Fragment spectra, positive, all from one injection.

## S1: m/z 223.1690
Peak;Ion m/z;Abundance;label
1;67.0545;44;C5H7+
2;79.0544;29;C6H7+
3;81.0700;66;C6H9+
4;93.0698;98;C7H9+
5;95.0855;66;C7H11+
6;107.0854;77;C8H11+
7;109.1012;46;C8H13+
8;121.1011;51;
9;135.0803;41;C9H11O+ (loss of C5H12O)
10;149.0961;44;C10H13O+ (loss of C4H10O)
11;163.1481;100;C12H19+ (loss of C2H4O2)
12;187.1480;37;C14H19+ (loss of 2 H2O)
13;205.1585;41;C14H21O+ (loss of H2O)
14;223.1684;32;C14H23O2+ precursor
Assignment: Composition C14H23O2+; not identified further. Eluted at 6.1 min.

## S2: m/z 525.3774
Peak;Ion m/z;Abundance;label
1;67.0546;48;C5H7+
2;69.0702;35;C5H9+
3;81.0700;100;C6H9+
4;83.0856;37;C6H11+
5;85.0649;35;C5H9O+
6;93.0698;46;C7H9+
7;95.0855;82;C7H11+
8;99.0804;51;C6H11O+
9;107.0855;37;C8H11+
10;109.1012;40;C8H13+
11;119.0855;33;C9H11+
12;121.1011;43;
13;133.1012;34;C10H13+
14;135.1167;31;C10H15+
Assignment: Level 3: related to the [M+H]+ ion of 2alpha,3beta,12alpha,21,24(R),25-Hexahydroxylanost-8-ene, CC(C)(O)C(O)CCC(CO)C1CCC2(C)C3=C(CC(O)C12C)C1(C)CC(O)C(O)C(C)(C)C1CC3, with +O (+15.9949 Da). Likely C30H52O7, observed as [M+H]+. The formula is firmer than the structure. Eluted at 5.9 min.

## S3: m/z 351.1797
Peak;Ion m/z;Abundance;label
1;71.0858;5;C5H11+
2;89.0597;10;C4H9O2+
3;93.0699;5;C7H9+
4;109.1012;5;C8H13+
5;151.0753;10;C9H11O2+
6;169.0859;5;C9H13O3+
7;181.0858;6;C10H13O3+
8;197.0807;100;C10H13O4+
9;221.0809;5;C12H13O4+
10;235.0964;22;C13H15O4+
11;241.1221;5;C16H17O2+
12;255.1378;4;C17H19O2+ (loss of C2H8O4)
13;315.1584;9;C19H23O4+ (loss of 2 H2O)
14;333.1690;16;C19H25O5+ (loss of H2O)
Assignment: Composition C19H27O6+; not identified further. Eluted at 5.4 min.

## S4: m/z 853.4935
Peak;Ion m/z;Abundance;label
1;69.0338;7;C4H5O+
2;81.0336;24;C5H5O+
3;85.0284;8;C4H5O2+
4;95.0855;8;C7H11+
5;97.0284;25;C5H5O2+
6;99.0439;9;C5H7O2+
7;109.0284;100;C6H5O2+
8;109.1011;6;C8H13+
9;127.0389;81;C6H7O3+
10;135.1166;5;C10H15+
11;169.0494;16;C8H9O4+
12;187.0600;48;C8H11O5+
13;229.0705;14;C10H13O6+
14;247.0809;20;C10H15O7+
Assignment: Likely formula C45H72O15 ([M+H]+, ion C45H73O15+). Eluted at 5.6 min.

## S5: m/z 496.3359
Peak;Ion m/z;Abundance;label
1;81.0700;21;C6H9+
2;86.0965;19;C5H12N+
3;93.0698;13;C7H9+
4;95.0855;25;C7H11+
5;98.9841;32;H4O4P+
6;104.1069;89;C5H14NO+
7;119.0855;14;C9H11+
8;133.1011;11;C10H13+
9;155.0104;51;C3H8O5P+
10;161.1324;19;C12H17+
11;173.0208;11;C3H10O6P+
12;184.0733;100;C5H15NO4P+
13;437.2513;18;
14;496.3394;12;C24H51NO7P+ precursor
Assignment: Composition C24H51NO7P+; not identified further. Class: Glycerophospholipids. Eluted at 6.3 min.

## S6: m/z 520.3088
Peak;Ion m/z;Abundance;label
1;81.0700;20;C6H9+
2;93.0698;17;C7H9+
3;95.0855;32;C7H11+
4;105.0698;16;C8H9+
5;107.0855;25;C8H11+
6;109.1012;18;C8H13+
7;119.0855;23;C9H11+
8;121.1011;33;
9;133.1011;31;C10H13+
10;135.1167;15;C10H15+
11;147.1168;36;C11H15+
12;161.1325;25;C12H17+
13;203.1795;100;C15H23+
14;263.2003;18;
Assignment: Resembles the [M+NH4]+ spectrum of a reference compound (CC(=CCC(COC1OC(CO)C(O)C(O)C1O)C(C)C(=O)O)CC1CC(C)C(=O)O1, m/z 464.2490); the precursor differs by +C4H8. Likely C25H42O10, observed as [M+NH4]+. The link is tentative. Eluted at 6.1 min.

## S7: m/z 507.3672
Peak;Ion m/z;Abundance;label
1;67.0545;41;C5H7+
2;69.0701;39;C5H9+
3;81.0700;100;C6H9+
4;89.0597;29;
5;93.0699;50;C7H9+
6;95.0855;74;C7H11+
7;99.0804;42;C6H11O+
8;105.0698;31;C8H9+
9;107.0855;41;C8H11+
10;109.1011;35;C8H13+
11;119.0855;39;C9H11+
12;121.1012;42;
13;133.1010;35;C10H13+
14;135.1167;29;C10H15+
Assignment: Composition C30H51O6+; not identified further. Eluted at 6.3 min.

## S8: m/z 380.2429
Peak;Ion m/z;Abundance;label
1;81.0700;2;
2;95.0855;2;C7H11+
3;195.1015;3;C11H15O3+
4;203.1065;6;C13H15O2+
5;217.1224;9;C14H17O2+
6;221.1173;48;C13H17O3+
7;222.1207;3;
8;229.1224;4;
9;235.1328;43;C14H19O3+
10;236.1362;3;
11;247.1326;10;C15H19O3+
12;299.1999;13;
13;317.2108;100;C20H29O3+ (loss of CH5NO2)
14;318.2141;11;
Assignment: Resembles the [M+NH4]+ spectrum of methyl (4aR)-5,6-dihydroxy-1,1-dimethyl-7-propan-2-yl-2,3,4,9,10,10a-hexahydrophenanthrene-4a-carboxylate (COC(=O)C12CCCC(C)(C)C1CCc1cc(C(C)C)c(O)c(O)c12, m/z 364.2482); the precursor differs by +O. Likely C21H30O5, observed as [M+NH4]+. Reads as an extra oxygen (hydroxylated or oxidized form). The link is tentative. Eluted at 5.5 min.

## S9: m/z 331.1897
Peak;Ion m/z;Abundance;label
1;81.0700;8;
2;95.0855;12;
3;191.1066;16;C12H15O2+
4;197.0960;10;C14H13O+
5;205.1223;7;C13H17O2+
6;215.1067;28;C14H15O2+
7;225.1274;15;C16H17O+
8;243.1378;17;C16H19O2+ (loss of C4H8O2)
9;267.1739;45;C19H23O+ (loss of CH2O2 + H2O)
10;285.1843;100;C19H25O2+ (loss of CH2O2)
11;286.1877;10;
12;289.1427;7;C17H21O4+ (loss of C3H6)
13;303.1947;7;C19H27O3+ (loss of CO)
14;331.1898;26;C20H27O4+ precursor
Assignment: [M+H]+ of carnosol (C20H26O4); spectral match. CC(C)c1cc2c(c(O)c1O)C13CCCC(C)(C)C1CC2OC3=O. Class: Lipids and lipid-like molecules / Prenol lipids. Eluted at 5.8 min.

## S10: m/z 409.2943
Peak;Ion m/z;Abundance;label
1;67.0545;19;C5H7+
2;81.0700;94;C6H9+
3;85.0648;21;C5H9O+
4;93.0698;25;C7H9+
5;95.0854;25;C7H11+
6;107.0854;18;C8H11+
7;109.0648;60;C7H9O+
8;109.1011;31;C8H13+
9;127.0753;31;C7H11O2+
10;133.1010;23;C10H13+
11;137.0596;100;C8H9O2+
12;199.1690;50;C12H23O2+
13;261.1844;18;C17H25O2+
14;409.2950;40;C24H41O5+ precursor
Assignment: Composition C24H41O5+; not identified further. Eluted at 5.9 min.

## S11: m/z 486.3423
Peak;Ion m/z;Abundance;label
1;67.0546;49;C5H7+
2;79.0544;48;C6H7+
3;81.0700;100;C6H9+
4;85.0285;73;C4H5O2+
5;93.0699;77;C7H9+
6;95.0855;96;C7H11+
7;107.0855;65;C8H11+
8;119.0856;59;C9H11+
9;121.1011;57;
10;133.1011;60;C10H13+
11;135.1168;68;C10H15+
12;145.1011;51;C11H13+
13;147.1169;56;C11H15+
14;415.2846;67;C26H39O4+ (loss of H9NO3)
Assignment: Tentative composition C26H48NO7+. Eluted at 5.7 min.

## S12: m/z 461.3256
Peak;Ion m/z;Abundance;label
1;67.0545;47;C5H7+
2;69.0702;64;C5H9+
3;79.0544;41;C6H7+
4;81.0700;100;C6H9+
5;93.0699;58;C7H9+
6;95.0855;69;C7H11+
7;99.0804;45;C6H11O+
8;105.0698;44;C8H9+
9;107.0855;41;C8H11+
10;109.1012;45;C8H13+
11;119.0855;65;C9H11+
12;133.1011;68;C10H13+
13;161.1324;40;C12H17+
14;165.0909;37;C10H13O2+
Assignment: Tentative composition C28H45O5+. Another ion of the same compound would help confirm this. Eluted at 5.9 min.

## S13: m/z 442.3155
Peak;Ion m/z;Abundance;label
1;69.0702;100;C5H9+
2;81.0700;83;C6H9+
3;93.0698;53;C7H9+
4;95.0855;90;C7H11+
5;107.0855;57;C8H11+
6;109.1012;74;C8H13+
7;119.0854;68;C9H11+
8;121.1011;64;
9;133.1011;75;C10H13+
10;165.0910;65;C10H13O2+
11;189.1635;52;C14H21+
12;223.1690;56;C14H23O2+
13;235.1691;92;C15H23O2+
14;409.2953;70;
Assignment: Likely formula C24H40O6 ([M+NH4]+, ion C24H44NO6+). Eluted at 5.6 min.
Candidates for C24H40O6 [M+NH4]+, with the chance of each: 0.11 muqubilone, CC(=O)CCCC(C)(C)C(=O)CCC(C)=CCCC1(C)CCC(C(C)C(=O)O)OO1; 0.89 other

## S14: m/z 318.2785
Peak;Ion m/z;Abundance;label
1;67.0545;2;C5H7+
2;69.0702;3;C5H9+
3;80.0496;23;C5H6N+
4;81.0700;5;C6H9+
5;83.0856;4;C6H11+
6;85.0648;3;C5H9O+
7;95.0855;5;C7H11+
8;97.1011;2;C7H13+
9;109.1012;4;C8H13+
10;123.1167;2;C9H15+
11;163.1481;4;C12H19+
12;181.1586;21;C12H21O+
13;241.1796;3;
14;318.2788;100;C21H36NO+ precursor
Assignment: Composition C21H36NO+; not identified further. Eluted at 5.7 min.

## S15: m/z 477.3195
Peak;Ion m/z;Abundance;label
1;67.0546;11;C5H7+
2;81.0700;18;C6H9+
3;93.0699;11;C7H9+
4;95.0855;15;C7H11+
5;99.0805;9;C6H11O+
6;107.0855;9;C8H11+
7;109.1012;10;C8H13+
8;119.0855;11;C9H11+
9;121.1012;9;
10;133.1012;10;C10H13+
11;161.1325;9;C12H17+
12;199.1331;10;C11H19O3+
13;459.3086;11;C28H43O5+ (loss of H2O)
14;477.3191;100;C28H45O6+ precursor
Assignment: Composition C28H45O6+; not identified further. Class: Prenol lipids. Eluted at 5.9 min.

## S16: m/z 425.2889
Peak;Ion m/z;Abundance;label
1;67.0545;39;C5H7+
2;79.0543;49;C6H7+
3;81.0700;87;C6H9+
4;93.0699;57;C7H9+
5;95.0855;95;C7H11+
6;107.0855;100;C8H11+
7;109.1011;51;C8H13+
8;119.0855;51;C9H11+
9;121.1011;57;
10;133.1011;59;C10H13+
11;149.0962;51;C10H13O+
12;353.2474;43;C24H33O2+ (loss of H8O4)
13;371.2578;53;C24H35O3+ (loss of 3 H2O)
14;389.2679;51;C24H37O4+ (loss of 2 H2O)
Assignment: Likely formula C24H40O6 ([M+H]+, ion C24H41O6+). Eluted at 5.5 min.
Candidates for C24H40O6 [M+H]+, with the chance of each: 0.23 muqubilone, CC(=O)CCCC(C)(C)C(=O)CCC(C)=CCCC1(C)CCC(C(C)C(=O)O)OO1; 0.04 CCC1C(CCCCCCC2(C)CC(C)(CC(=O)O)OO2)C2C(O)C(O)C=C(C)C12; 0.73 other

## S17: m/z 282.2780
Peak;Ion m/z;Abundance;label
1;55.0547;21;C4H7+
2;57.0703;20;C4H9+
3;67.0545;19;C5H7+
4;69.0701;49;C5H9+
5;81.0700;31;C6H9+
6;83.0856;40;C6H11+
7;89.0597;20;
8;93.0699;16;C7H9+
9;95.0855;31;C7H11+
10;97.1012;39;C7H13+
11;109.1012;22;C8H13+
12;111.1168;17;C8H15+
13;252.2684;16;C17H34N+ (loss of CH2O)
14;282.2786;100;C18H36NO+ precursor
Assignment: Composition C18H36NO+; not identified further. Eluted at 6.4 min.

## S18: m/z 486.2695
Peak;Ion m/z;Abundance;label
1;81.0700;65;C6H9+
2;93.0699;41;C7H9+
3;95.0491;100;C6H7O+
4;95.0855;50;C7H11+
5;107.0855;36;C8H11+
6;109.1012;30;C8H13+
7;119.0855;43;C9H11+
8;121.1011;31;
9;131.0855;34;C10H11+
10;133.1011;35;C10H13+
11;145.1012;52;C11H13+
12;162.1125;43;C7H16NO3+
13;229.1591;56;C16H21O+
14;247.1693;37;C16H23O2+
Assignment: Composition C24H40NO9+; not identified further. Eluted at 5.4 min.

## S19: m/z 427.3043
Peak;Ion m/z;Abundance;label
1;59.0496;60;C3H7O+
2;67.0545;63;C5H7+
3;69.0701;66;C5H9+
4;81.0699;99;C6H9+
5;93.0699;72;C7H9+
6;95.0854;95;C7H11+
7;101.0597;100;C5H9O2+
8;107.0855;73;C8H11+
9;109.1012;93;C8H13+
10;111.0440;83;C6H7O2+
11;119.0854;62;C9H11+
12;133.1011;75;C10H13+
13;355.2631;100;C24H35O2+ (loss of H8O4)
14;373.2735;84;C24H37O3+ (loss of 3 H2O)
Assignment: Tentative composition C24H43O6+. Eluted at 6.4 min.

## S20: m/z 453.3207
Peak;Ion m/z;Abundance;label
1;67.0545;33;C5H7+
2;79.0543;37;C6H7+
3;81.0700;100;C6H9+
4;93.0699;48;C7H9+
5;95.0855;78;C7H11+
6;99.0804;57;C6H11O+
7;107.0855;34;C8H11+
8;109.1012;42;C8H13+
9;119.0855;30;C9H11+
10;121.1011;41;
11;133.1011;43;C10H13+
12;135.1167;69;C10H15+
13;365.3202;69;
14;383.3311;40;
Assignment: Composition C26H45O6+; not identified further. Eluted at 5.8 min.

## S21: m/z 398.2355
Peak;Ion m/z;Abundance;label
1;67.0545;15;C5H7+
2;81.0700;18;C6H9+
3;86.0059;16;C3H4NS+
4;93.0698;15;C7H9+
5;95.0855;16;C7H11+
6;119.0855;20;C9H11+
7;132.0113;87;C4H6NO2S+
8;144.1018;23;C7H14NO2+
9;189.1636;18;C14H21+
10;264.1777;25;C16H26NS+
11;310.1827;84;C17H28NO2S+ (loss of C4H8O2)
12;352.2306;52;C20H34NO2S+ (loss of CH2O2)
13;357.1472;18;
14;398.2359;100;C21H36NO4S+ precursor
Assignment: Tentative composition C21H36NO4S+. Eluted at 5.6 min.

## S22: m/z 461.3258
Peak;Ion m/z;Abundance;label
1;81.0700;100;C6H9+
2;93.0699;61;C7H9+
3;95.0855;89;C7H11+
4;107.0855;51;C8H11+
5;119.0855;50;C9H11+
6;121.1011;48;
7;133.1011;83;C10H13+
8;147.1169;49;C11H15+
9;161.1325;47;C12H17+
10;205.1587;65;C14H21O+
11;373.1354;63;
12;374.1391;69;
13;391.1460;72;
14;392.1491;75;
Assignment: Composition C28H45O5+; not identified further. Eluted at 5.4 min.

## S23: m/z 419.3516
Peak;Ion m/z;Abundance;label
1;81.0700;62;C6H9+
2;93.0699;37;C7H9+
3;95.0855;66;C7H11+
4;105.0699;53;C8H9+
5;107.0855;47;C8H11+
6;109.1012;44;C8H13+
7;119.0855;62;C9H11+
8;121.1012;50;
9;133.1012;40;C10H13+
10;135.1167;36;C10H15+
11;161.1325;100;C12H17+
12;162.1359;37;
13;163.1483;41;C12H19+
14;383.3315;41;C27H43O+ (loss of 2 H2O)
Assignment: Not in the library, but it fragments like Panaxatriol (CC1(C)CCCC(C)(C2CCC3(C)C2C(O)CC2C4(C)CCC(O)C(C)(C)C4C(O)CC23C)O1) offset by -58.0419 = -C3H6O. So [M+H]+ of C27H46O3. The formula is firmer than the structure. Eluted at 5.6 min.

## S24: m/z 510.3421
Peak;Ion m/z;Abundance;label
1;67.0546;64;C5H7+
2;69.0701;47;C5H9+
3;81.0700;100;C6H9+
4;93.0699;83;C7H9+
5;95.0855;91;C7H11+
6;105.0698;52;C8H9+
7;107.0854;65;C8H11+
8;109.1011;48;C8H13+
9;119.0855;64;C9H11+
10;121.1011;52;
11;131.0854;53;C10H11+
12;133.1011;61;C10H13+
13;145.1013;47;C11H13+
14;147.1168;49;C11H15+
Assignment: Likely formula C28H44O7 ([M+NH4]+, ion C28H48NO7+). Eluted at 5.7 min.

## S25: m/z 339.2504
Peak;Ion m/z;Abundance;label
1;57.0703;1;C4H9+
2;67.0545;1;C5H7+
3;69.0702;1;C5H9+
4;71.0858;2;C5H11+
5;81.0700;2;C6H9+
6;89.0597;5;
7;93.0698;1;C7H9+
8;95.0855;2;C7H11+
9;109.1012;1;C8H13+
10;133.0858;1;
11;195.1223;1;
12;279.1925;5;C15H28NaO3+ (loss of C3H8O)
13;321.2649;1;
14;339.2505;100;C18H36NaO4+ precursor
Assignment: Likely formula C18H36O4 ([M+Na]+, ion C18H36NaO4+). Eluted at 5.8 min.

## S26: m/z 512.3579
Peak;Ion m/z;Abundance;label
1;67.0545;58;C5H7+
2;79.0544;45;C6H7+
3;81.0700;100;C6H9+
4;93.0698;61;C7H9+
5;95.0855;100;C7H11+
6;99.0804;45;C6H11O+
7;107.0855;55;C8H11+
8;119.0855;51;C9H11+
9;121.1012;50;
10;131.0855;50;C10H11+
11;133.1010;52;C10H13+
12;159.1169;44;C12H15+
13;161.1325;46;C12H17+
14;221.1534;50;C14H21O2+
Assignment: Likely formula C28H46O7 ([M+NH4]+, ion C28H50NO7+). Eluted at 5.5 min.
Candidates for C28H46O7 [M+NH4]+, with the chance of each: 0.11 Pladienolide A, CCC(O)C(C)C1OC1CC(C)C=CC=C(C)C1OC(=O)CC(O)CCC(C)(O)C(O)C=CC1C; 0.11 CCC(O)C(C)C1OC1CC(C)C=CC=CC1OC(=O)C(C)C(O)CCC(C)(O)C(O)C=CC1C; 0.05 CC=CCCC(O)C1CCC(C(O)CCCCCC(=O)CCCCC2CC(CC(C)=O)C(=O)O2)O1; 0.73 other

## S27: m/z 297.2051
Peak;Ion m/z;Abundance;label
1;67.0546;35;C5H7+
2;69.0702;34;C5H9+
3;79.0544;38;C6H7+
4;81.0700;69;C6H9+
5;83.0856;22;C6H11+
6;85.0285;24;C4H5O2+
7;93.0699;58;C7H9+
8;95.0855;100;C7H11+
9;107.0855;60;C8H11+
10;109.1012;36;C8H13+
11;121.1012;62;
12;135.1168;47;C10H15+
13;177.1638;31;C13H21+
14;280.2628;52;
Assignment: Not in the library, but it fragments like FA 20:3;O2 offset by -42.0470 = -C3H6. Formula C17H28O4, [M+H]+. Likely change: C3H6 fewer (shorter chain). The scaffold is a hypothesis. Eluted at 6.0 min.

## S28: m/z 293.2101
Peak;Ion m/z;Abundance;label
1;67.0545;18;C5H7+
2;69.0702;12;C5H9+
3;81.0700;21;C6H9+
4;93.0699;22;C7H9+
5;95.0855;47;C7H11+
6;105.0699;11;C8H9+
7;107.0855;14;C8H11+
8;109.1012;21;C8H13+
9;119.0855;15;C9H11+
10;133.1013;11;C10H13+
11;137.0961;12;C9H13O+
12;151.1117;36;C10H15O+
13;275.2000;17;C18H27O2+ (loss of H2O)
14;293.2107;100;C18H29O3+ precursor
Assignment: Composition C18H29O3+; not identified further. Class: Fatty Acyls. Eluted at 6.0 min.

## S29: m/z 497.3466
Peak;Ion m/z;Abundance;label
1;67.0545;39;C5H7+
2;81.0700;100;C6H9+
3;91.0542;39;C7H7+
4;93.0698;54;C7H9+
5;95.0855;86;C7H11+
6;99.0804;44;C6H11O+
7;105.0698;45;C8H9+
8;107.0855;43;C8H11+
9;119.0855;76;C9H11+
10;121.1011;38;
11;133.1011;63;C10H13+
12;175.1481;93;C13H19+
13;377.1912;38;
14;437.2108;65;
Assignment: Tentative composition C28H49O7+. Another ion of the same compound would help confirm this. Eluted at 5.7 min.

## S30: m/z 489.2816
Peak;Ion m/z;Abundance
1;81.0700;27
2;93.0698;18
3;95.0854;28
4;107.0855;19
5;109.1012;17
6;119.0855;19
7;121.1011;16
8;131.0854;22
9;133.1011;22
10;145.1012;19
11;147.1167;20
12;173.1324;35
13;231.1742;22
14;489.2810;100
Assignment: Not annotated. Eluted at 5.6 min.

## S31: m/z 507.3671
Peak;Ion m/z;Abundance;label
1;67.0545;56;C5H7+
2;69.0702;39;C5H9+
3;81.0700;93;C6H9+
4;85.0649;33;C5H9O+
5;93.0698;55;C7H9+
6;95.0855;100;C7H11+
7;105.0698;34;C8H9+
8;107.0855;44;C8H11+
9;109.1012;58;C8H13+
10;119.0855;44;C9H11+
11;121.1012;55;
12;133.1011;48;C10H13+
13;135.1168;36;C10H15+
14;147.1168;34;C11H15+
Assignment: Composition C30H51O6+; not identified further. Eluted at 5.8 min.

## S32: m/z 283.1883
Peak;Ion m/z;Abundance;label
1;57.0703;10;C4H9+
2;81.0700;10;C6H9+
3;89.0597;24;
4;95.0855;15;C7H11+
5;107.0855;10;C8H11+
6;109.1012;24;C8H13+
7;133.0859;10;
8;135.0804;12;C9H11O+
9;139.0753;14;C8H11O2+
10;149.1325;16;C11H17+
11;151.1481;13;C11H19+
12;167.1431;10;C11H19O+
13;195.1378;100;C12H19O2+ (loss of C4H8O2)
14;283.1880;45;C16H27O4+ precursor
Assignment: Likely formula C16H26O4 ([M+H]+, ion C16H27O4+). Eluted at 5.9 min.

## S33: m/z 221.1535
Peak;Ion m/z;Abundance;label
1;79.0544;22;C6H7+
2;81.0700;27;C6H9+
3;91.0543;22;C7H7+
4;93.0699;29;C7H9+
5;95.0855;18;C7H11+
6;105.0699;40;C8H9+
7;107.0855;25;C8H11+
8;119.0855;51;C9H11+
9;133.1011;21;C10H13+ (loss of C4H8O2)
10;161.1325;100;C12H17+ (loss of C2H4O2)
11;175.1481;17;C13H19+ (loss of CH2O2)
12;185.1324;34;C14H17+ (loss of 2 H2O)
13;203.1432;40;C14H19O+ (loss of H2O)
14;221.1536;60;C14H21O2+ precursor
Assignment: Composition C14H21O2+; not identified further. Eluted at 5.3 min.

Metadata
Sample origin: Homo sapiens
MS platform: Q Exactive
Study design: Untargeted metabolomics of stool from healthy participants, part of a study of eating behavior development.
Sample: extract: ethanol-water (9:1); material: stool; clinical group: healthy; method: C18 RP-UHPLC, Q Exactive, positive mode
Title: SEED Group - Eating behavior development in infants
Keywords: Metabolomics
MassIVE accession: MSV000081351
